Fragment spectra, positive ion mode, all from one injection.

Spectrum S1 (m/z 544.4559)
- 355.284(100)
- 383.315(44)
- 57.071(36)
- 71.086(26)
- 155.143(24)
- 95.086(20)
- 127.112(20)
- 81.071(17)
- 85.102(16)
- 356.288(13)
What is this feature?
Composition C31H62NO6+; not identified further. (p = 1.00). tR 11.1 min.
Annotated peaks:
57.071 = C4H9+
71.086 = C5H11+
81.071 = C6H9+
85.102 = C6H13+
95.086 = C7H11+
127.112 = C8H15O+
155.143 = C10H19O+
355.284 = C21H39O4+ (loss of C10H23NO2)
383.315 = C23H43O4+ (loss of C8H19NO2)

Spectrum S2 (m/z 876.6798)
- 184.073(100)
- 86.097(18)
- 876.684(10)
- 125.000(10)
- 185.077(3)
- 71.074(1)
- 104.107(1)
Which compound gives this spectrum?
[M+H]+ of PC O-44:6, C52H94NO7P (rule-based lipid annotation). Sum composition; the individual chains are not resolved. tR 11.1 min.
Annotated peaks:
86.097 = C5H12N+
125.000 = C2H6O4P+
184.073 = C5H15NO4P+
876.684 = precursor

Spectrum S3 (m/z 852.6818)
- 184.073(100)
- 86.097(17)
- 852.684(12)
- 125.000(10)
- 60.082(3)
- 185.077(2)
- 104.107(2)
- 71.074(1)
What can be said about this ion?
Lipid: PC O-42:4 (C50H94NO7P, [M+H]+). Sum composition; the individual chains are not resolved. tR 11.2 min.
Annotated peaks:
86.097 = C5H12N+
125.000 = C2H6O4P+
184.073 = C5H15NO4P+
852.684 = precursor

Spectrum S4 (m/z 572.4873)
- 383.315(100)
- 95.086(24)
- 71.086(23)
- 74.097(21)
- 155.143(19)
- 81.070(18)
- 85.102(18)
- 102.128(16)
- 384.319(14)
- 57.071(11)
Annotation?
Composition C33H66NO6+; not identified further. Class: Glycerolipids. (p = 1.00). tR 11.2 min.
Annotated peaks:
57.071 = C4H9+
71.086 = C5H11+
81.070 = C6H9+
85.102 = C6H13+
95.086 = C7H11+
155.143 = C10H19O+
383.315 = C23H43O4+ (loss of C10H23NO2)

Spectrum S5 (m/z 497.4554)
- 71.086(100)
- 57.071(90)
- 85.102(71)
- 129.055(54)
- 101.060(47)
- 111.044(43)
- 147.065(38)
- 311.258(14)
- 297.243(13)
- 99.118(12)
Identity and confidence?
Composition C31H61O4+; not identified further. Class: Fatty Acyls. (p = 0.99). tR 11.2 min.
Annotated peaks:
57.071 = C4H9+
71.086 = C5H11+
85.102 = C6H13+
99.118 = C7H15+
101.060 = C5H9O2+
111.044 = C6H7O2+
129.055 = C6H9O3+
147.065 = C6H11O4+
297.243 = C18H33O3+
311.258 = C19H35O3+ (loss of C12H26O)

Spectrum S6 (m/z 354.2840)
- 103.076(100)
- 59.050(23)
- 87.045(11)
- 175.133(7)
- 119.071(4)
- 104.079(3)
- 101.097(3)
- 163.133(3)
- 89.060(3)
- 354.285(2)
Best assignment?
C17H40NO6+; most likely C17H36O6 as [M+NH4]+. No structure assigned. Class: Organooxygen compounds. (p = 0.95). tR 11.2 min.
Annotated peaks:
59.050 = C3H7O+
87.045 = C4H7O2+
103.076 = C5H11O2+
175.133 = C9H19O3+ (loss of C8H21NO3)
354.285 = precursor
Chance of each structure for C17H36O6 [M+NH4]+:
0.42 CCCCOCCOCCOCOCCOCCOCCCC
0.58 none of these

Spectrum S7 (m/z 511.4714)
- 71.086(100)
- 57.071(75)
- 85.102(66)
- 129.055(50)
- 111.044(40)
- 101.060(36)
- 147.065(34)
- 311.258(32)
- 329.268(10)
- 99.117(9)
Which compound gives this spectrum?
Composition C32H63O4+; not identified further. Class: Fatty Acyls. (p = 0.99). tR 11.2 min.
Annotated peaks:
57.071 = C4H9+
71.086 = C5H11+
85.102 = C6H13+
99.117 = C7H15+
101.060 = C5H9O2+
111.044 = C6H7O2+
129.055 = C6H9O3+
147.065 = C6H11O4+
311.258 = C19H35O3+
329.268 = C19H37O4+ (loss of C13H26)

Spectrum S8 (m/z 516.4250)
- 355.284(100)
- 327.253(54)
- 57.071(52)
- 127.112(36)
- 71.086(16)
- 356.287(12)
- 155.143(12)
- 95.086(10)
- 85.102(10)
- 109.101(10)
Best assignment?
C29H58NO6+; most likely C29H54O6 as [M+NH4]+. No structure assigned. Class: Glycerolipids. (p = 0.98). tR 11.2 min.
Annotated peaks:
57.071 = C4H9+
71.086 = C5H11+
85.102 = C6H13+
95.086 = C7H11+
109.101 = C8H13+
127.112 = C8H15O+
155.143 = C10H19O+
327.253 = C19H35O4+ (loss of C10H23NO2)
355.284 = C21H39O4+ (loss of C8H19NO2)

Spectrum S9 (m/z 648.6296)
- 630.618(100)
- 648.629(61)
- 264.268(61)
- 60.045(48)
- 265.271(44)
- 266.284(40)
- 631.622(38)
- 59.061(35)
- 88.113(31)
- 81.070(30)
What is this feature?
ceramide; Cer 18:1;O2/24:1; C42H81NO3; [M+H]+. Double-bond positions are not determined. tR 11.3 min.
Annotated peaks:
60.045 = C2H6NO+
81.070 = C6H9+
88.113 = C5H14N+
264.268 = C18H34N+
266.284 = C18H36N+
630.618 = C42H80NO2+ (loss of H2O)
648.629 = precursor

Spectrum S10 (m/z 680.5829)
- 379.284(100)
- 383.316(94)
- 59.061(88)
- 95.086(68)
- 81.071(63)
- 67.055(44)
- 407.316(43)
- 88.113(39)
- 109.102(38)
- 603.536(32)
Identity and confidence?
Best ion formula, uncertain: C41H78NO6+. (p = 0.52). tR 11.3 min.
Annotated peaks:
67.055 = C5H7+
81.071 = C6H9+
95.086 = C7H11+
109.102 = C8H13+
379.284 = C23H39O4+
383.316 = C23H43O4+
407.316 = C25H43O4+
603.536 = C39H71O4+ (loss of C2H7NO2)

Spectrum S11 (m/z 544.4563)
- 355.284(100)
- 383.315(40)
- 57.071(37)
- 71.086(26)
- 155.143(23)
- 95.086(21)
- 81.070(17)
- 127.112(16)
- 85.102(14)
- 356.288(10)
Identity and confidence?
Composition C31H62NO6+; not identified further. Class: Glycerolipids. (p = 1.00). tR 11.3 min.
Annotated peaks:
57.071 = C4H9+
71.086 = C5H11+
81.070 = C6H9+
85.102 = C6H13+
95.086 = C7H11+
127.112 = C8H15O+
155.143 = C10H19O+
355.284 = C21H39O4+ (loss of C10H23NO2)
383.315 = C23H43O4+ (loss of C8H19NO2)

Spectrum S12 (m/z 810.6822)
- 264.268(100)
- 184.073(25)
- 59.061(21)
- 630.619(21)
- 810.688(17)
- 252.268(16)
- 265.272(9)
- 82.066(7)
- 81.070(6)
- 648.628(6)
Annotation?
Lipid: HexCer 18:1;O2/24:1 (C48H91NO8, [M+H]+). tR 11.4 min.
Annotated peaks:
81.070 = C6H9+
82.066 = C5H8N+
252.268 = C17H34N+
264.268 = C18H34N+
630.619 = C42H80NO2+ (loss of C6H12O6)
648.628 = C42H82NO3+ (loss of C6H10O5)
810.688 = precursor

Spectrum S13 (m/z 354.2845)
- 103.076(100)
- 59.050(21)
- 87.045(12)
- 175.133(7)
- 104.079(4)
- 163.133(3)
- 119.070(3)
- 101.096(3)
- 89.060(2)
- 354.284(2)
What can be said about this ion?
C17H40NO6+; most likely C17H36O6 as [M+NH4]+. No structure assigned. Class: Organooxygen compounds. (p = 0.95). tR 11.4 min.
Annotated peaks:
59.050 = C3H7O+
87.045 = C4H7O2+
103.076 = C5H11O2+
175.133 = C9H19O3+ (loss of C8H21NO3)
354.284 = precursor
Chance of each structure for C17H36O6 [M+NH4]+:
0.42 CCCCOCCOCCOCOCCOCCOCCCC
0.58 none of these

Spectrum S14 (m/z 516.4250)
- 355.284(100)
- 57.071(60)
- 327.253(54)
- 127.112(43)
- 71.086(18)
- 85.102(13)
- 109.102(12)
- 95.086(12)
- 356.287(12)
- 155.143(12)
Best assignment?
C29H58NO6+; most likely C29H54O6 as [M+NH4]+. No structure assigned. Class: Glycerolipids. (p = 0.98). tR 11.4 min.
Annotated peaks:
57.071 = C4H9+
71.086 = C5H11+
85.102 = C6H13+
95.086 = C7H11+
109.102 = C8H13+
127.112 = C8H15O+
155.143 = C10H19O+
327.253 = C19H35O4+ (loss of C10H23NO2)
355.284 = C21H39O4+ (loss of C8H19NO2)

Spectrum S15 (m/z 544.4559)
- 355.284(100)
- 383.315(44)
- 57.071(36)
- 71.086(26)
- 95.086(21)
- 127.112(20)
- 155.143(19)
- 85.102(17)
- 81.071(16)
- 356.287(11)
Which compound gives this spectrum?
Composition C31H62NO6+; not identified further. Class: Glycerolipids. (p = 1.00). tR 11.5 min.
Annotated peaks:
57.071 = C4H9+
71.086 = C5H11+
81.071 = C6H9+
85.102 = C6H13+
95.086 = C7H11+
127.112 = C8H15O+
155.143 = C10H19O+
355.284 = C21H39O4+ (loss of C10H23NO2)
383.315 = C23H43O4+ (loss of C8H19NO2)

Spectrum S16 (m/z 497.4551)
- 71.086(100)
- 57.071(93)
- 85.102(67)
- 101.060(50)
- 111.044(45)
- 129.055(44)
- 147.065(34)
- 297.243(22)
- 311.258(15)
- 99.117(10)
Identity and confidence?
Composition C31H61O4+; not identified further. Class: Fatty Acyls. (p = 0.99). tR 11.5 min.
Annotated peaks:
57.071 = C4H9+
71.086 = C5H11+
85.102 = C6H13+
99.117 = C7H15+
101.060 = C5H9O2+
111.044 = C6H7O2+
129.055 = C6H9O3+
147.065 = C6H11O4+
297.243 = C18H33O3+
311.258 = C19H35O3+ (loss of C12H26O)

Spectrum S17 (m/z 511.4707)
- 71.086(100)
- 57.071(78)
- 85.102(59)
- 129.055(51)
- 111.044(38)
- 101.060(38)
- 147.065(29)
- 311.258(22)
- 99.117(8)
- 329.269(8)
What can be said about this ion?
Composition C32H63O4+; not identified further. Class: Fatty Acyls. (p = 0.99). tR 11.5 min.
Annotated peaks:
57.071 = C4H9+
71.086 = C5H11+
85.102 = C6H13+
99.117 = C7H15+
101.060 = C5H9O2+
111.044 = C6H7O2+
129.055 = C6H9O3+
147.065 = C6H11O4+
311.258 = C19H35O3+
329.269 = C19H37O4+ (loss of C13H26)

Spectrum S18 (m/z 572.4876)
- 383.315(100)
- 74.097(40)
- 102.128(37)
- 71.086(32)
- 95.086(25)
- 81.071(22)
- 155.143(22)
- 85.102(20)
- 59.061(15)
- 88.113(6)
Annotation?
Composition C33H66NO6+; not identified further. Class: Glycerolipids. (p = 1.00). tR 11.5 min.
Annotated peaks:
71.086 = C5H11+
81.071 = C6H9+
85.102 = C6H13+
95.086 = C7H11+
155.143 = C10H19O+
383.315 = C23H43O4+ (loss of C10H23NO2)

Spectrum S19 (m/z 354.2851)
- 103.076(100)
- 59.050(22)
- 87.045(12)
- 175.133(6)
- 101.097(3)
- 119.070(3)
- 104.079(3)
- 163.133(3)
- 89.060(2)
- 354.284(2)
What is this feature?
C17H40NO6+; most likely C17H36O6 as [M+NH4]+. No structure assigned. Class: Organooxygen compounds. (p = 0.95). tR 11.5 min.
Annotated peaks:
59.050 = C3H7O+
87.045 = C4H7O2+
103.076 = C5H11O2+
175.133 = C9H19O3+ (loss of C8H21NO3)
354.284 = precursor
Chance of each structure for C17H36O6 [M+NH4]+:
0.42 CCCCOCCOCCOCOCCOCCOCCCC
0.58 none of these

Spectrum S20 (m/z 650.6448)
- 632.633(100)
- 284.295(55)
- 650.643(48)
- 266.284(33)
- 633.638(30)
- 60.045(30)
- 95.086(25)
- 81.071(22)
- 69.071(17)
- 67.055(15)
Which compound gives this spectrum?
Composition C42H84NO3+; not identified further. Class: Sphingolipids. (p = 1.00). tR 11.6 min.
Annotated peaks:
60.045 = C2H6NO+
67.055 = C5H7+
69.071 = C5H9+
81.071 = C6H9+
95.086 = C7H11+
266.284 = C18H36N+
284.295 = C18H38NO+
632.633 = C42H82NO2+ (loss of H2O)
650.643 = precursor

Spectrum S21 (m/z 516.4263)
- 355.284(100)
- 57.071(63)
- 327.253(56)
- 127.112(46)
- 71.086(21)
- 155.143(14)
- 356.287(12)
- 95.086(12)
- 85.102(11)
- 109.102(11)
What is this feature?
Composition C29H58NO6+; not identified further. Class: Glycerolipids. (p = 1.00). tR 11.6 min.
Annotated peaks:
57.071 = C4H9+
71.086 = C5H11+
85.102 = C6H13+
95.086 = C7H11+
109.102 = C8H13+
127.112 = C8H15O+
155.143 = C10H19O+
327.253 = C19H35O4+ (loss of C10H23NO2)
355.284 = C21H39O4+ (loss of C8H19NO2)

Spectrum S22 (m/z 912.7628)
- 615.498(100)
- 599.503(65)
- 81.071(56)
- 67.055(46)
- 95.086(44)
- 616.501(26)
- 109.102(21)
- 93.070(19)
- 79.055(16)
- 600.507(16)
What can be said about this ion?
Best ion formula, uncertain: C57H102NO7+. tR 11.6 min.
Annotated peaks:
67.055 = C5H7+
79.055 = C6H7+
81.071 = C6H9+
93.070 = C7H9+
95.086 = C7H11+
109.102 = C8H13+
599.503 = C39H67O4+
615.498 = C39H67O5+

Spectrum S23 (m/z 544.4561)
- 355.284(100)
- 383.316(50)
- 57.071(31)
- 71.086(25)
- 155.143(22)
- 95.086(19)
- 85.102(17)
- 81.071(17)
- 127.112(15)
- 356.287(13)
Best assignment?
Composition C31H62NO6+; not identified further. Class: Glycerolipids. (p = 1.00). tR 11.6 min.
Annotated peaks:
57.071 = C4H9+
71.086 = C5H11+
81.071 = C6H9+
85.102 = C6H13+
95.086 = C7H11+
127.112 = C8H15O+
155.143 = C10H19O+
355.284 = C21H39O4+ (loss of C10H23NO2)
383.316 = C23H43O4+ (loss of C8H19NO2)

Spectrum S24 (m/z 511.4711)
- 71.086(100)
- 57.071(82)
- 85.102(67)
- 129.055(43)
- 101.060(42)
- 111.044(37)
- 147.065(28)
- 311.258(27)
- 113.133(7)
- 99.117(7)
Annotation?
Composition C32H63O4+; not identified further. (p = 0.99). tR 11.7 min.
Annotated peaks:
57.071 = C4H9+
71.086 = C5H11+
85.102 = C6H13+
99.117 = C7H15+
101.060 = C5H9O2+
111.044 = C6H7O2+
113.133 = C8H17+
129.055 = C6H9O3+
147.065 = C6H11O4+
311.258 = C19H35O3+

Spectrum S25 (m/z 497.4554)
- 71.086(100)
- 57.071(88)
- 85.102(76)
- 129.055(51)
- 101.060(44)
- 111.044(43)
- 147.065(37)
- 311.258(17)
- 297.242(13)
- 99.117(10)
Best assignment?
Composition C31H61O4+; not identified further. (p = 0.99). tR 11.7 min.
Annotated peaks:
57.071 = C4H9+
71.086 = C5H11+
85.102 = C6H13+
99.117 = C7H15+
101.060 = C5H9O2+
111.044 = C6H7O2+
129.055 = C6H9O3+
147.065 = C6H11O4+
297.242 = C18H33O3+
311.258 = C19H35O3+ (loss of C12H26O)

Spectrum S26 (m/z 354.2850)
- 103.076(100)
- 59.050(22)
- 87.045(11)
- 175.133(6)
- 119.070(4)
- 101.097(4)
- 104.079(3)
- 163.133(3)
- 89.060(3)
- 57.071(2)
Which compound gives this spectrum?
C17H40NO6+; most likely C17H36O6 as [M+NH4]+. No structure assigned. Class: Organooxygen compounds. (p = 0.95). tR 11.7 min.
Annotated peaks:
59.050 = C3H7O+
87.045 = C4H7O2+
103.076 = C5H11O2+
175.133 = C9H19O3+ (loss of C8H21NO3)
Chance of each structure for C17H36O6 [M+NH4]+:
0.42 CCCCOCCOCCOCOCCOCCOCCCC
0.58 none of these

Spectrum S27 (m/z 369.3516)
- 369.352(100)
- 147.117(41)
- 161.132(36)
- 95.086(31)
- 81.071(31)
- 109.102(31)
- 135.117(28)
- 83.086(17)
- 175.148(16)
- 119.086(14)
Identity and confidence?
Composition C27H45+; not identified further. Class: Steroids and steroid derivatives. (p = 1.00). tR 11.7 min.
Annotated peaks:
81.071 = C6H9+
83.086 = C6H11+
95.086 = C7H11+
109.102 = C8H13+
119.086 = C9H11+
135.117 = C10H15+
147.117 = C11H15+
161.132 = C12H17+
175.148 = C13H19+ (loss of C14H26)
369.352 = precursor

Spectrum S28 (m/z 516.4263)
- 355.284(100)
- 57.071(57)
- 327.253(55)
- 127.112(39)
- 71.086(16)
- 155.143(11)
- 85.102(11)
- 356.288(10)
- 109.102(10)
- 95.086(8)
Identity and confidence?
Composition C29H58NO6+; not identified further. Class: Glycerolipids. (p = 1.00). tR 11.7 min.
Annotated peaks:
57.071 = C4H9+
71.086 = C5H11+
85.102 = C6H13+
95.086 = C7H11+
109.102 = C8H13+
127.112 = C8H15O+
155.143 = C10H19O+
327.253 = C19H35O4+ (loss of C10H23NO2)
355.284 = C21H39O4+ (loss of C8H19NO2)

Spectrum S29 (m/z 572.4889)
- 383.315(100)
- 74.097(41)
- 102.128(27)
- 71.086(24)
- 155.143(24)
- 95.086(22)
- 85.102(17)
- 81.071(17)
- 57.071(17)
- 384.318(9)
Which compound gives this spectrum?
Composition C33H66NO6+; not identified further. Class: Glycerolipids. (p = 1.00). tR 11.7 min.
Annotated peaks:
57.071 = C4H9+
71.086 = C5H11+
81.071 = C6H9+
85.102 = C6H13+
95.086 = C7H11+
155.143 = C10H19O+
383.315 = C23H43O4+ (loss of C10H23NO2)

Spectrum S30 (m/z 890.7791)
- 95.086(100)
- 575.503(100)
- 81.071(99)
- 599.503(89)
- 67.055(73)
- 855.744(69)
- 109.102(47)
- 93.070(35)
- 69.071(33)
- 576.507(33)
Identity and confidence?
Composition C55H104NO7+; not identified further. (p = 0.93). tR 11.8 min.
Annotated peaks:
67.055 = C5H7+
69.071 = C5H9+
81.071 = C6H9+
93.070 = C7H9+
95.086 = C7H11+
109.102 = C8H13+
575.503 = C37H67O4+
855.744 = C55H99O6+ (loss of H2O + NH3)

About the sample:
Species: Homo sapiens
Preparation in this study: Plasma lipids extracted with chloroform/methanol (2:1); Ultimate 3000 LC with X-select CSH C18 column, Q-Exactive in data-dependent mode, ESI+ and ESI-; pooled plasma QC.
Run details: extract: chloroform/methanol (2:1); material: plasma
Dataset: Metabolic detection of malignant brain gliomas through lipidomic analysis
